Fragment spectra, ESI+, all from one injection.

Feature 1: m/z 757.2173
85.0289	9	C4H5O2+
127.0390	3
145.0494	5	C6H9O4+
266.0882	2
271.0623	3
283.0600	54	C16H11O5+
295.0593	3
313.0702	100	C17H13O6+
321.0749	2
323.0912	5	C19H15O5+
337.0702	63	C19H13O6+
337.7656	2
349.0708	7	C20H13O6+
351.0863	3
361.0693	7
367.0809	60	C20H15O7+
379.0812	36	C21H15O7+
397.0912	47	C21H17O8+
415.1019	57	C21H19O9+
433.1135	23	C21H21O10+
475.1246	5	C23H23O11+
702.3578	2
Identity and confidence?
The ion is C33H41O20+. Likely class: Flavonoids. Estimated probability 1.00. RT 4.0 min.

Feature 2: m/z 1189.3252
283.0596	30	C16H11O5+
295.0600	3
313.0701	62	C17H13O6+
337.0699	48	C19H13O6+
361.0704	6	C21H13O6+
367.0804	51	C20H15O7+
367.1237	3
379.0811	30	C21H15O7+
397.0911	39	C21H17O8+
397.1395	3
415.1018	100	C21H19O9+
433.1126	51	C21H21O10+
475.1214	11
499.1232	6	C25H23O11+
529.1362	6
549.6627	3
559.1429	4
577.1557	34
595.1638	40
746.2043	3
746.3228	3
1094.0643	3
What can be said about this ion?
The ion is C54H61O30+. Likely class: Flavonoids. Estimated probability 1.00. RT 4.0 min.

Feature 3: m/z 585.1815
85.0288	2
111.0443	2
127.0390	60
129.0546	1
151.0389	100	C8H7O3+
169.0491	3
205.0494	3
279.0860	30	C14H15O6+
295.0810	20	C14H15O7+
297.0961	2
313.0914	27	C14H17O8+
Best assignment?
The ion is C26H33O15+. Likely class: Tannins. Estimated probability 1.00. RT 4.1 min.

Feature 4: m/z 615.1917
69.0342	1
71.0496	2
85.0288	2
109.0287	1
111.0443	2
127.0390	76
129.0548	1
155.0700	1
181.0494	100	C9H9O4+
199.0600	4
235.0601	16	C12H11O5+
251.0549	2
263.0905	1
279.0839	1
309.0965	9	C15H17O7+
325.0916	14	C15H17O8+
343.1018	16	C15H19O9+
Which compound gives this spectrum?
C27H35O16+; most likely C27H34O16 as [M+H]+. No structure assigned. Likely class: Tannins. Estimated probability 0.96. RT 4.2 min.

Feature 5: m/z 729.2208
61.9088	2
82.9206	3
100.1001	2
137.0607	2
156.9662	3
302.8218	3
334.7276	5
345.0785	3	C12H18NaO10+
347.0939	31	C12H20NaO10+
385.7112	3
459.1467	24	C18H28NaO12+
491.1378	30	C18H28NaO14+
537.0020	3
604.8844	3
615.1469	4
617.1686	61	C24H34NaO17+
729.2201	100	precursor
What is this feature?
C30H42NaO19+; most likely C30H42O19 as [M+Na]+. No structure assigned. Estimated probability 0.93. RT 4.2 min.

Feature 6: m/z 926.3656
137.0597	13	C8H9O2+
151.0389	31	C8H7O3+
153.0550	13	C8H9O3+
167.0704	15	C9H11O3+
175.0751	7	C11H11O2+
179.0703	7	C10H11O3+
181.0491	8	C9H9O4+
187.0748	7	C12H11O2+
191.0701	73	C11H11O3+
205.0856	13	C12H13O3+
235.0960	13	C13H15O4+
263.0913	26	C14H15O5+
307.0960	15	C19H15O4+
334.7491	8
339.1220	38	C20H19O5+
341.1386	8	C20H21O5+
351.1221	11	C21H19O5+
355.1186	11	C20H19O6+
357.1314	13
369.1313	15
387.1431	100	C21H23O7+
711.2523	7
Best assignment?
C43H60NO21+; most likely C43H56O21 as [M+NH4]+. No structure assigned. Estimated probability 0.95. RT 4.3 min.
Possible structures for C43H56O21 [M+NH4]+ (probability): COc1cc(C(O)C(CO)Oc2c(OC)cc(C3OCC4C(c5ccc(OC6OC(CO)C(O)C(O)C6O)c(OC)c5)OCC34)cc2OC)ccc1OC1OC(CO)C(O)C(O)C1O (11%); something else (89%)

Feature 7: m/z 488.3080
86.0605	4	C4H8NO+
86.0970	14	C5H12N+
132.1018	7	C6H14NO2+
139.0864	9	C7H11N2O+
157.0973	47	C7H13N2O2+
157.1334	27	C8H17N2O+
173.1282	11	C8H17N2O2+
185.1283	26	C9H17N2O2+
201.1232	16	C9H17N2O3+
219.1336	63	C9H19N2O4+
225.1593	21	C12H21N2O2+
226.1184	7	C10H16N3O3+
242.1862	6	C12H24N3O2+
244.1292	4	C10H18N3O4+
253.1542	12	C13H21N2O3+
270.1810	33	C13H24N3O3+
272.1597	10	C12H22N3O4+
332.2180	7	C15H30N3O5+
339.2008	8
375.2227	6
471.2812	9	C22H39N4O7+
488.3076	100	precursor
Best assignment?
C22H42N5O7+; most likely C22H41N5O7 as [M+H]+. No structure assigned. Likely class: Carboxylic acids and derivatives. Estimated probability 0.99. RT 4.3 min.

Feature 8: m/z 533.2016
107.0492	4
127.0390	3
161.0596	14	C10H9O2+
167.0701	100	C9H11O3+
175.0752	25	C11H11O2+
187.0752	28	C12H11O2+
189.0907	3	C12H13O2+
191.0700	14	C11H11O3+
199.0752	9	C13H11O2+
209.0807	4
249.0907	3	C17H13O2+
261.0906	3	C18H13O2+
277.0856	3	C18H13O3+
281.1168	10	C18H17O3+
289.0859	5	C19H13O3+
293.1164	3	C19H17O3+
309.1118	17	C19H17O4+
321.1117	13	C20H17O4+
322.1207	2
326.1143	3
341.1380	30	C20H21O5+
353.1378	16	C21H21O5+
Identity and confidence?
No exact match. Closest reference: Dehydrodiconiferyl alcohol 4-O-beta-D-glucopyranoside, COc1cc(C2Oc3c(OC)cc(C=CCO)cc3C2CO)ccc1OC1OC(CO)C(O)C(O)C1O ([M+H-H2O]+ 503.1912), shifted by +30.0106 (+CH2O). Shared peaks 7, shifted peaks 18. Ion formula C27H33O11+. The formula is firmer than the structure. RT 4.4 min.

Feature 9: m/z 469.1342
81.0340	2
109.0286	2
127.0390	41
155.0701	2
181.0493	100	C9H9O4+
199.0599	6	C9H11O5+
325.0914	10	C15H17O8+
343.1025	2
What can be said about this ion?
The ion is C21H25O12+. Likely class: Tannins. Estimated probability 0.98. RT 4.5 min.

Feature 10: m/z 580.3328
81.0702	2	C6H9+
85.0289	15
95.0859	7	C7H11+
97.0288	3
107.0859	2	C8H11+
109.1013	6	C8H13+
119.0857	8	C9H11+
121.1014	3	C9H13+
123.1170	3	C9H15+
127.0390	7
133.1012	7	C10H13+
135.1167	2	C10H15+
145.0494	17	C6H9O4+
147.1166	12	C11H15+
161.1325	8	C12H17+
163.0600	8	C6H11O5+
163.1479	4	C12H19+
175.1479	4	C13H19+
191.1790	8	C14H23+
203.1793	100	C15H23+
205.1949	3	C15H25+
221.1898	52	C15H25O+
Identity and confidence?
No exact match. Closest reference: Lyciumoside I, C=CC(C)(CCC=C(C)CCC=C(C)CCC=C(C)COC1OC(CO)C(O)C(O)C1O)OC1OC(CO)C(O)C(O)C1O ([M+NH4]+ 648.3954), shifted by -68.0626 (-C5H8). (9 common, 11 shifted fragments) Formula C27H46O12, [M+NH4]+. The formula is firmer than the structure. RT 4.5 min.

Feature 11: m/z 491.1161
149.0209	15	C6H6NaO3+
167.0314	1
365.0839	15	C15H18NaO9+
491.1156	100	precursor
Which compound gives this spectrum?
The ion is C21H24NaO12+. Estimated probability 0.97. RT 4.5 min.

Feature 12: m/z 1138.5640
85.0289	66	C4H5O2+
91.0393	5
97.0288	21	C5H5O2+
109.0286	6
115.0393	9	C5H7O3+
127.0390	36
145.0494	100	C6H9O4+
163.0601	36	C6H11O5+
187.1481	3
191.1423	7
221.1530	5
241.0706	3
289.0913	5	C12H17O8+
295.1017	8	C11H19O9+
325.1122	25	C12H21O10+
393.3144	10
411.3257	16
421.3092	12
439.3208	38	C29H43O3+
457.3306	57	C29H45O4+
467.3159	8
485.3264	16	C30H45O5+
What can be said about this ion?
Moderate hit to Saponarioside G, CC1(C)CCC2(C(=O)OC3OC(COC4OC(CO)C(O)C(O)C4O)C(O)C(OC4OC(CO)C(O)C(O)C4O)C3O)C(O)CC3(C)C(=CCC4C5(C)CCC(OC6OCC(O)C(O)C6O)C(C)(C(=O)O)C5CCC43C)C2C1; C53H84O25 as [M+NH4]+. The formula is firmer than the structure. Belongs to Prenol lipids. RT 4.5 min.

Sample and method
Organism: Saponaria officinalis
MS platform: Orbitrap Fusion
Run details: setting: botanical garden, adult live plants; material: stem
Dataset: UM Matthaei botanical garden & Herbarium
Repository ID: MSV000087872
